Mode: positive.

{"id": 1, "selected_ion_mz": 152.0705, "charge": "1+", "msms": [[110.0597, 3, "C6H8NO+"], [134.0962, 1], [152.0707, 100, "precursor"]]}
Call: Ion C8H10NO2+, likely [M+H]+ of C8H9NO2; structure open. Confidence 0.94. Observed at 2.8 min.

{"id": 2, "selected_ion_mz": 265.0701, "charge": "1+", "msms": [[122.0708, 1], [145.1003, 1], [149.0230, 28, "C8H5O3+"], [163.0753, 1], [163.1114, 2], [187.1110, 2], [189.0544, 3], [191.0699, 4, "C11H11O3+"], [191.1055, 1], [205.0849, 1], [205.1218, 2], [207.0284, 100, "C10H7O5+"], [207.0640, 6, "C11H11O4+"], [219.1373, 1], [221.0435, 2], [225.0390, 1], [229.1220, 1], [247.1310, 3]]}
Call: Ion formula probably C13H13O6+. Confidence 0.85. Observed at 10.3 min.
Possible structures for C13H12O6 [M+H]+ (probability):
  C=CCOC(=O)c1ccccc1C(=O)OCC(=O)O (in silico), p=0.12
  C=CCOC(=O)c1ccc(C(=O)OC2OCO2)cc1, p=0.04
  C=CCOC(=O)c1ccccc1C(=O)OC1OCO1, p=0.03
  not listed, p=0.81

{"id": 3, "selected_ion_mz": 362.1953, "charge": "1+", "msms": [[91.0540, 34, "C7H7+"], [120.0800, 19, "C8H10N+"], [131.0853, 40, "C10H11+"], [141.0698, 17, "C11H9+"], [147.0801, 13, "C10H11O+"], [155.0848, 17, "C12H11+"], [158.0959, 23, "C11H12N+"], [169.1010, 16, "C13H13+"], [178.0855, 15, "C10H12NO2+"], [206.1170, 15, "C12H16NO2+"], [208.0959, 14, "C11H14NO3+"], [223.1478, 25, "C17H19+"], [251.1427, 100, "C18H19O+"], [268.1694, 50, "C18H22NO+"], [286.1792, 17, "C18H24NO2+"], [288.1410, 16], [344.1862, 16], [362.1971, 30, "precursor"]]}
Call: Ion formula C20H28NO5+; adduct and structure open. Confidence 1.00. Observed at 10.3 min.

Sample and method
Source given for the study: environmental samples
Acquired on: Q Exactive
Preparation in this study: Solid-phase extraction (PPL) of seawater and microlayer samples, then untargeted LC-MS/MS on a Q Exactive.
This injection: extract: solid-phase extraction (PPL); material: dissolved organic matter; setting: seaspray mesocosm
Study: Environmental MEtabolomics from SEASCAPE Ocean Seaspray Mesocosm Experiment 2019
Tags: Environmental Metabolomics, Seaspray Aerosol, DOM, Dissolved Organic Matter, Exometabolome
